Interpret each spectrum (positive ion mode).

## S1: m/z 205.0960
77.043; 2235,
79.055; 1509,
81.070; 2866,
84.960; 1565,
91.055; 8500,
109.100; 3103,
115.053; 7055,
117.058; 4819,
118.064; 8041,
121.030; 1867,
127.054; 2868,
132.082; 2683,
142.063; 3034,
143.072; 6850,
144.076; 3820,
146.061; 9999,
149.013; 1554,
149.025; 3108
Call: Tentative: Tryptophan (C11H12N2O2, [M+H]+), NC(Cc1c[nH]c2ccccc12)C(=O)O, or a close isomer. Belongs to Organoheterocyclic compounds / Indoles and derivatives. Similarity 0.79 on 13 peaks. tR 132 s.
Fragment ions: 146.061 = C9H8NO+ | 143.072 = C10H9N+• | 132.082 = C9H10N+ | 127.054 = C10H7+ | 118.064 = C8H8N+ | 117.058 = C8H7N+• | 115.053 = C9H7+ | 91.055 = C7H7+

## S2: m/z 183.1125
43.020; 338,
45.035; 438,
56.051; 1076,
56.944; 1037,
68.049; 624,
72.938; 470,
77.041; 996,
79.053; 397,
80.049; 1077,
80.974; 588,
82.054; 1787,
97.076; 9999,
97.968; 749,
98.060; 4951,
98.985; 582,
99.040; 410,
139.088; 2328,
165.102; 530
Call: Composition C9H15N2O2+; not identified further. tR 134 s.
Fragment ions: 165.102 = C9H13N2O+ | 139.088 = C7H11N2O+ | 98.060 = C5H8NO+ | 97.076 = C5H9N2+ | 80.049 = C5H6N+ | 68.049 = C4H6N+

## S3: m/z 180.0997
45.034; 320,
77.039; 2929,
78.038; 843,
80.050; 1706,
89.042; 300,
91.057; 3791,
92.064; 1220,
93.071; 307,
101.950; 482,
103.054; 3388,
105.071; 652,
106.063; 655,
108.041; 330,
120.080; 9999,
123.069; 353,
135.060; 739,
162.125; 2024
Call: Ion C8H15NNaO2+, likely [M+Na]+ of C8H15NO2; structure open. This ion alone may not settle the call. tR 136 s.
Fragment ions: 120.080 = C8H10N+ | 106.063 = C5H9NNa+ | 105.071 = C8H9+ | 103.054 = C8H7+ | 80.050 = C5H6N+ | 77.039 = C6H5+

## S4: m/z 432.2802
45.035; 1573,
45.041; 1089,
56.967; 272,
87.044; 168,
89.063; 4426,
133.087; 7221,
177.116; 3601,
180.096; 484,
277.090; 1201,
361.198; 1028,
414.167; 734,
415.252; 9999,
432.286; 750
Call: Composition C18H42NO10+; not identified further. Likely class: Organooxygen compounds. tR 138 s.
Fragment ions: 415.252 = C18H39O10+ | 177.116 = C11H15NO+• | 133.087 = C6H13O3+ | 45.035 = C2H5O+

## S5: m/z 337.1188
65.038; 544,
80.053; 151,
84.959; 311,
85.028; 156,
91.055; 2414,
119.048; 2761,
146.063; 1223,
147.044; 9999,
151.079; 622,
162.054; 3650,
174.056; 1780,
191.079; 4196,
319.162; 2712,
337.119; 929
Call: Composition C19H17N2O4+; not identified further. tR 185 s.
Fragment ions: 337.119 = precursor | 174.056 = C10H8NO2+ | 147.044 = C9H7O2+ | 119.048 = C8H7O+ | 91.055 = C7H7+ | 65.038 = C5H5+

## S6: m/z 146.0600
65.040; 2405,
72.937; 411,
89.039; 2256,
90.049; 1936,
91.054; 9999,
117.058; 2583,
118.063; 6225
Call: Composition C9H8NO+; not identified further. Likely class: Indoles and derivatives. tR 196 s.
Fragment ions: 117.058 = C8H7N+• | 91.054 = C7H7+ | 89.039 = C7H5+ | 65.040 = C5H5+

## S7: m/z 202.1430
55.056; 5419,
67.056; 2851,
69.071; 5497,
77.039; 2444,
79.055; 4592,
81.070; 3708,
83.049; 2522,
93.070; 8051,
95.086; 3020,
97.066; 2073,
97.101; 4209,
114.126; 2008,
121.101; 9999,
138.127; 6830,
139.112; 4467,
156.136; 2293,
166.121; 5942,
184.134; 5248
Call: Composition C10H20NO3+; not identified further. Likely class: Fatty Acyls. tR 199 s.
Fragment ions: 184.134 = C10H18NO2+ | 139.112 = C9H15O+ | 138.127 = C9H16N+ | 121.101 = C9H13+ | 97.101 = C7H13+ | 97.066 = C6H9O+ | 95.086 = C7H11+ | 93.070 = C7H9+ | 83.049 = C5H7O+ | 81.070 = C6H9+ | 79.055 = C6H7+ | 77.039 = C6H5+ | 69.071 = C5H9+

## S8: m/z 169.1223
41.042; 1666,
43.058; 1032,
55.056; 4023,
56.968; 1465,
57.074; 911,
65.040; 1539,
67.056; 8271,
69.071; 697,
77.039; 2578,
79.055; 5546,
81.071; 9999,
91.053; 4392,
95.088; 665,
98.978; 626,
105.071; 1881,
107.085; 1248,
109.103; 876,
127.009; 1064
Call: Composition C10H17O2+; not identified further. This ion alone may not settle the call. tR 204 s.
Fragment ions: 107.085 = C8H11+ | 105.071 = C8H9+ | 91.053 = C7H7+ | 81.071 = C6H9+ | 79.055 = C6H7+ | 77.039 = C6H5+ | 69.071 = C5H9+

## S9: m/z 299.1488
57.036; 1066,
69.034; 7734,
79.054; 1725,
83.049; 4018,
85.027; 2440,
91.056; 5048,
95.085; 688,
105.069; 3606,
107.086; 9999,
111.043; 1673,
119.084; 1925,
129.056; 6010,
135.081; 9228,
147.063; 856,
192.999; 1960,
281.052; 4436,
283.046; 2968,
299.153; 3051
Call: Ion C15H23O6+, likely [M+H]+ of C15H22O6; structure open. tR 207 s.
Chance of each structure for C15H22O6 [M+H]+: Cc1ccc(C2OC(CO)C(O)C(C(O)CO)O2)cc1C: 18% | Cc1ccc(C2OCC(O)C(C(O)C(O)CO)O2)cc1C: 4% | other: 78%
Fragment ions: 299.153 = precursor | 135.081 = C9H11O+ | 129.056 = C6H9O3+ | 107.086 = C8H11+ | 105.069 = C8H9+ | 95.085 = C7H11+ | 83.049 = C5H7O+ | 79.054 = C6H7+ | 69.034 = C4H5O+

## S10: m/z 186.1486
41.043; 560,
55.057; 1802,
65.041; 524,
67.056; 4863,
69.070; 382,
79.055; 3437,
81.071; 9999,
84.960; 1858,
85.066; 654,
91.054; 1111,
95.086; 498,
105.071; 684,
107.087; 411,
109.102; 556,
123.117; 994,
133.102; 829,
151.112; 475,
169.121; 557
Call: Composition C10H20NO2+; not identified further. tR 209 s.
Fragment ions: 151.112 = C10H15O+ | 133.102 = C10H13+ | 123.117 = C9H15+ | 109.102 = C8H13+ | 95.086 = C7H11+ | 91.054 = C7H7+ | 85.066 = C5H9O+ | 81.071 = C6H9+ | 79.055 = C6H7+

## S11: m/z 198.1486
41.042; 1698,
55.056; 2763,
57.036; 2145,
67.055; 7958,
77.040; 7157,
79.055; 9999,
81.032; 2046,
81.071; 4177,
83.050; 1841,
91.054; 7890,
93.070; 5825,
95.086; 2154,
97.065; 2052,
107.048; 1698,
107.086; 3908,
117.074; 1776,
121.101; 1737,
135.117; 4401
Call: Composition C11H20NO2+; not identified further. tR 219 s.
Fragment ions: 135.117 = C10H15+ | 121.101 = C9H13+ | 107.086 = C8H11+ | 97.065 = C6H9O+ | 95.086 = C7H11+ | 93.070 = C7H9+ | 91.054 = C7H7+ | 83.050 = C5H7O+ | 81.071 = C6H9+ | 79.055 = C6H7+ | 67.055 = C5H7+

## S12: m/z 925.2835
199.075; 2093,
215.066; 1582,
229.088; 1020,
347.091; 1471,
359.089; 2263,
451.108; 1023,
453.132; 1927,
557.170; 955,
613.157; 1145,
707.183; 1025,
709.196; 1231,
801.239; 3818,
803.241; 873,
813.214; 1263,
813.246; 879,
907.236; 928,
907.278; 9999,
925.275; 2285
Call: Ion C56H45O13+, likely [M+H]+ of C56H44O13; structure open. Likely class: 2-arylbenzofuran flavonoids. tR 220 s.
Chance of each structure for C56H44O13 [M+H]+: Kobophenol A, Oc1ccc(C2Oc3cc(O)cc(C4c5c(cc(O)cc5C5C(c6ccc(O)cc6)OC(c6ccc(O)cc6)C5c5cc(O)cc(O)c5)OC4c4ccc(O)cc4)c3C2c2cc(O)cc(O)c2)cc1: 15% | Oc1ccc(C(O)C2c3c(C4c5cc(O)cc6c5C(c5cc(O)cc(O)c5C4c4ccc(O)cc4)C(c4ccc(O)cc4)O6)c(O)cc(O)c3C(c3ccc(O)cc3)C2c2cc(O)cc(O)c2)cc1: 6% | Oc1ccc(C(O)C2c3c4c(cc(O)c3C(c3ccc(O)cc3)C2c2cc(O)cc(O)c2)OC(c2ccc(O)cc2)C4c2cc(O)cc3c2C(c2cc(O)cc(O)c2)C(c2ccc(O)cc2)O3)cc1 (in silico): 5% | other: 74%
Fragment ions: 907.278 = C56H43O12+ | 813.246 = C54H37O8+ | 813.214 = C53H33O9+ | 801.239 = C49H37O11+ | 709.196 = C39H33O13+ | 453.132 = C28H21O6+ | 347.091 = C21H15O5+ | 199.075 = C13H11O2+

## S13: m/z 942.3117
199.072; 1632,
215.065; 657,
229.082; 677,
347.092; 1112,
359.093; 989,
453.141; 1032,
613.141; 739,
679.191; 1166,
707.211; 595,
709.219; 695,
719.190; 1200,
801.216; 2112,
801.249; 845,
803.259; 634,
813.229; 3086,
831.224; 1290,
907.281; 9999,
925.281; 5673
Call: Composition C56H48NO13+; not identified further. Likely class: 2-arylbenzofuran flavonoids. tR 221 s.
Fragment ions: 925.281 = C56H45O13+ | 907.281 = C56H43O12+ | 831.224 = C53H35O10+ | 813.229 = C50H37O11+ | 801.249 = C53H37O8+ | 801.216 = C48H35NO11+• | 719.190 = C44H31O10+ | 709.219 = C47H33O7+ | 453.141 = C21H25O11+ | 359.093 = C22H15O5+ | 347.092 = C21H15O5+

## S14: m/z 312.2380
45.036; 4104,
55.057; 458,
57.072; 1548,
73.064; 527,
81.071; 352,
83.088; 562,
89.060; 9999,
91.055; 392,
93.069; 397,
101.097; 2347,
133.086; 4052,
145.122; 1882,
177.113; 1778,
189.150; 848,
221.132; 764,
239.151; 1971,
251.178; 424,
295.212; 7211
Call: Ion C14H34NO6+, likely [M+NH4]+ of C14H30O6; structure open. Likely class: Organooxygen compounds. tR 232 s.
Chance of each structure for C14H30O6 [M+NH4]+: 2-[2-[2-[2-(2-butoxyethoxy)ethoxy]ethoxy]ethoxy]ethanol, CCCCOCCOCCOCCOCCOCCO: 46% | other: 54%
Fragment ions: 295.212 = C14H31O6+ | 239.151 = C10H23O6+ | 145.122 = C8H17O2+ | 133.086 = C6H13O3+ | 101.097 = C6H13O+ | 89.060 = C4H9O2+ | 73.064 = C4H9O+

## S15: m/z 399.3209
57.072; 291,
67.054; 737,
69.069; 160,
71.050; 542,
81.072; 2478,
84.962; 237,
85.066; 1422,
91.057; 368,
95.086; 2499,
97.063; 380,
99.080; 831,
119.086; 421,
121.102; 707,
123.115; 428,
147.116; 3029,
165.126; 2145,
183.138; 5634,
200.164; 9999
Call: Composition C22H43N2O4+; not identified further. tR 243 s.
Fragment ions: 200.164 = C11H22NO2+ | 183.138 = C11H19O2+ | 147.116 = C11H15+ | 121.102 = C9H13+ | 119.086 = C9H11+ | 99.080 = C6H11O+ | 95.086 = C7H11+ | 85.066 = C5H9O+ | 71.050 = C4H7O+ | 67.054 = C5H7+

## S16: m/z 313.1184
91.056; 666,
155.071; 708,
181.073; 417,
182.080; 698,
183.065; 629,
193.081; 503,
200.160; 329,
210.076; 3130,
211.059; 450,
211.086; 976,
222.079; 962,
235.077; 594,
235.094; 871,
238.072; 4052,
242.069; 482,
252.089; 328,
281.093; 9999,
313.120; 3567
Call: Ion C17H17N2O4+, likely [M+H]+ of C17H16N2O4; structure open. tR 247 s.
Fragment ions: 313.120 = precursor | 281.093 = C16H13N2O3+ | 235.077 = C16H11O2+ | 211.086 = C13H11N2O+ | 210.076 = C10H12NO4+ | 183.065 = C9H11O4+ | 155.071 = C8H11O3+

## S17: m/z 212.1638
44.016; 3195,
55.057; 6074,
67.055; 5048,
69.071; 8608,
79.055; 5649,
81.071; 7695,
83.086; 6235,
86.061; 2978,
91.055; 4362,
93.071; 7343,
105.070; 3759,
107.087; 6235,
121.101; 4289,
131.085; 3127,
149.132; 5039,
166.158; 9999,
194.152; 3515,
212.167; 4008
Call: Composition C12H22NO2+; not identified further. tR 265 s.
Fragment ions: 166.158 = C11H20N+ | 149.132 = C11H17+ | 131.085 = C10H11+ | 121.101 = C9H13+ | 105.070 = C8H9+ | 93.071 = C7H9+ | 91.055 = C7H7+ | 83.086 = C6H11+ | 81.071 = C6H9+ | 79.055 = C6H7+ | 67.055 = C5H7+

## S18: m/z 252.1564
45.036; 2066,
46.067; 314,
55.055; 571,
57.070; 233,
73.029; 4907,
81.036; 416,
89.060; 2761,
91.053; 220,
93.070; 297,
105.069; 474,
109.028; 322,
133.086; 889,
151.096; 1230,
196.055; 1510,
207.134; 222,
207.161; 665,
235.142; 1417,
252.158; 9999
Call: Ion C12H23NNaO3+, likely [M+Na]+ of C12H23NO3; structure open. Likely class: Fatty Acyls. This ion alone may not settle the call. tR 265 s.
Fragment ions: 252.158 = precursor | 109.028 = C6H5O2+ | 93.070 = C7H9+ | 73.029 = C3H5O2+ | 57.070 = C4H9+ | 55.055 = C4H7+

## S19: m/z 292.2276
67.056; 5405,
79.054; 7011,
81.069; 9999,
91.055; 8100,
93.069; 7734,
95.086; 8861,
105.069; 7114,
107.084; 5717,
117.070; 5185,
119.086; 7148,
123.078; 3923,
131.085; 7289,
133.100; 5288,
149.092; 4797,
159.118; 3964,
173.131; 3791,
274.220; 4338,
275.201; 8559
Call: Composition C18H30NO2+; not identified further. tR 274 s.
Fragment ions: 275.201 = C18H27O2+ | 159.118 = C12H15+ | 131.085 = C10H11+ | 119.086 = C9H11+ | 117.070 = C9H9+ | 105.069 = C8H9+ | 95.086 = C7H11+ | 93.069 = C7H9+ | 91.055 = C7H7+ | 81.069 = C6H9+ | 79.054 = C6H7+

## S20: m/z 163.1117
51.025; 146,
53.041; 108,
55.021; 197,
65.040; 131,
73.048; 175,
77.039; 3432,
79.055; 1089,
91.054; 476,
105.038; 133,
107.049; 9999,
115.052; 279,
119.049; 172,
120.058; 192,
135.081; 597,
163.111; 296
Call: Composition C11H15O+; not identified further. tR 289 s.
Fragment ions: 163.111 = precursor | 135.081 = C9H11O+ | 107.049 = C7H7O+ | 91.054 = C7H7+ | 79.055 = C6H7+ | 77.039 = C6H5+

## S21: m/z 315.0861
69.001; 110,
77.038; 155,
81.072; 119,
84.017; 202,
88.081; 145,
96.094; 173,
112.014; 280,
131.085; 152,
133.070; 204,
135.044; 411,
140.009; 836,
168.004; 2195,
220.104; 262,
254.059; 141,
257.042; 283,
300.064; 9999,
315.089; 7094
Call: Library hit: Pectolinarigenin; C17H14O6; [M+H]+; COc1ccc(-c2cc(=O)c3c(O)c(OC)c(O)cc3o2)cc1. No standard was run, so an isomer is possible. Compound class: Phenylpropanoids and polyketides / Flavonoids. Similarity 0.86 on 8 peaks. tR 310 s.
Fragment ions: 315.089 = precursor | 300.064 = C16H12O6+• | 135.044 = C8H7O2+

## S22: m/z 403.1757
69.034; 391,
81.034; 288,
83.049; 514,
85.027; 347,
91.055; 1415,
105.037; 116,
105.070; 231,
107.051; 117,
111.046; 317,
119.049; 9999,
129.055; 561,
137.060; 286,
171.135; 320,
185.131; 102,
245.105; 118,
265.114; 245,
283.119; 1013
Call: Ion C22H27O7+, likely [M+H]+ of C22H26O7; structure open. Likely class: Benzene and substituted derivatives. tR 318 s.
Chance of each structure for C22H26O7 [M+H]+: Cc1ccc(C2OC3COC(c4ccc(CO)cc4)OC3C(C(O)CO)O2)cc1 (in silico): 6% | Cc1ccc(C2OCC3OC(c4ccc(CO)cc4)OC(C(O)CO)C3O2)cc1 (in silico): 4% | Cc1ccc(C(=O)OCC(O)C(O)C(O)C2COC(c3ccc(C)cc3)O2)cc1 (in silico): 4% | other: 86%
Fragment ions: 283.119 = C14H19O6+ | 129.055 = C6H9O3+ | 119.049 = C8H7O+ | 91.055 = C7H7+ | 83.049 = C5H7O+

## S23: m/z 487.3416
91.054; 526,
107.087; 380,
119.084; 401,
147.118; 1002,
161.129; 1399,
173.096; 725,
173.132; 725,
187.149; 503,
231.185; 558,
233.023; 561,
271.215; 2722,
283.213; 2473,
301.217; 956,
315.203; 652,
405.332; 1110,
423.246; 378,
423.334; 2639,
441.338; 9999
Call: Composition C30H47O5+; not identified further. tR 334 s.
Fragment ions: 441.338 = C29H45O3+ | 301.217 = C20H29O2+ | 187.149 = C14H19+ | 173.132 = C13H17+ | 173.096 = C12H13O+ | 147.118 = C11H15+ | 91.054 = C7H7+

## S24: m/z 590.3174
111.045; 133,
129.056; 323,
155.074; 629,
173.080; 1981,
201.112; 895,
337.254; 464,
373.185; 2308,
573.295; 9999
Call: Ion C28H48NO12+, likely [M+NH4]+ of C28H44O12; structure open. tR 338 s.
Chance of each structure for C28H44O12 [M+NH4]+: O=C1CCCCC(=O)OCCCCOC(=O)CCC(=O)OCCCCOC(=O)CCCCC(=O)OCCCCO1 (in silico): 11% | other: 89%
Fragment ions: 573.295 = C28H45O12+ | 373.185 = C18H29O8+ | 201.112 = C10H17O4+

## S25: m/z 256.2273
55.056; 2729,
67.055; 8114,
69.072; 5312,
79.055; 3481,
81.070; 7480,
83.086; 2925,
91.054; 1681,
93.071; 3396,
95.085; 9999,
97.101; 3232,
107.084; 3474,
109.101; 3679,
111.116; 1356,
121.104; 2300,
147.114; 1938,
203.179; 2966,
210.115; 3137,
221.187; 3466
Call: Composition C15H30NO2+; not identified further. tR 366 s.
Fragment ions: 203.179 = C15H23+ | 111.116 = C8H15+ | 109.101 = C8H13+ | 97.101 = C7H13+ | 95.085 = C7H11+ | 93.071 = C7H9+ | 91.054 = C7H7+ | 83.086 = C6H11+ | 81.070 = C6H9+ | 79.055 = C6H7+ | 67.055 = C5H7+

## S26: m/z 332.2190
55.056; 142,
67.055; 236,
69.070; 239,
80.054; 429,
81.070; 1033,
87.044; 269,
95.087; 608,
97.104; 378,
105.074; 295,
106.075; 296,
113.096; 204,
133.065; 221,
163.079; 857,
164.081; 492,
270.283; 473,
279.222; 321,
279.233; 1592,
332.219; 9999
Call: Composition C18H31NNaO3+; not identified further. This ion alone may not settle the call. tR 369 s.
Fragment ions: 332.219 = precursor | 279.233 = C18H31O2+ | 133.065 = C9H9O+ | 113.096 = C7H13O+ | 87.044 = C4H7O2+ | 81.070 = C6H9+ | 69.070 = C5H9+ | 67.055 = C5H7+

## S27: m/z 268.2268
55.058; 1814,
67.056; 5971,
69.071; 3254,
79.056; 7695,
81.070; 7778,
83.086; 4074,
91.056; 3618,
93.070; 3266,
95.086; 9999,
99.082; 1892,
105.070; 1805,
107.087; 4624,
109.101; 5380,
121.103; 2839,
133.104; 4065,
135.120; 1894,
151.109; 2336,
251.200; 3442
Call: Composition C16H30NO2+; not identified further. tR 369 s.
Fragment ions: 251.200 = C16H27O2+ | 109.101 = C8H13+ | 107.087 = C8H11+ | 105.070 = C8H9+ | 95.086 = C7H11+ | 93.070 = C7H9+ | 83.086 = C6H11+ | 81.070 = C6H9+ | 69.071 = C5H9+

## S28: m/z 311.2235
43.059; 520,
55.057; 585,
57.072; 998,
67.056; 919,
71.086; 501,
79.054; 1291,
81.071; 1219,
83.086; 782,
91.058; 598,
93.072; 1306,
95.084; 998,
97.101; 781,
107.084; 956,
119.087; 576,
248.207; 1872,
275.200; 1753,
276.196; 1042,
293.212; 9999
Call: Composition C18H31O4+; not identified further. tR 393 s.
Fragment ions: 293.212 = C18H29O3+ | 275.200 = C18H27O2+ | 97.101 = C7H13+ | 83.086 = C6H11+ | 81.071 = C6H9+ | 79.054 = C6H7+ | 71.086 = C5H11+

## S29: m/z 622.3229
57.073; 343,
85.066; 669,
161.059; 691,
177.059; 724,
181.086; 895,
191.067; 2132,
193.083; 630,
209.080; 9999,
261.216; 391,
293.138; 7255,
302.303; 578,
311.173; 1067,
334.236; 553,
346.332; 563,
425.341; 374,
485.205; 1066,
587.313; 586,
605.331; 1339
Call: Ion C32H48NO11+, likely [M+NH4]+ of C32H44O11; structure open. tR 393 s.
Chance of each structure for C32H44O11 [M+NH4]+: COc1cc(C(O)C(COC(=O)CC(C)C)Oc2c(OC)cc(C=CCOC(=O)CC(C)C)cc2OC)cc(OC)c1O: 34% | COc1cc(C(OC(=O)CC(C)C)C(C)Oc2c(OC)cc(C(O)C(C)OC(=O)CC(C)C)cc2OC)cc2c1OCO2 (in silico): 3% | other: 63%
Fragment ions: 485.205 = C23H33O11+ | 334.236 = C20H32NO3+ | 311.173 = C16H25NO5+• | 293.138 = C16H21O5+ | 209.080 = C11H13O4+ | 181.086 = C10H13O3+

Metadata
Source given for the study: unidentified soil organisms
MS platform: TripleTOF 5600
Study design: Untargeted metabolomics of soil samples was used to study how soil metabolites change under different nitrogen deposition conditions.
Method: positive mode, TripleTOF 5600
Material: soil
Dataset: Nitrogen deposition soil samples
Keywords: untargeted soil metabolomics
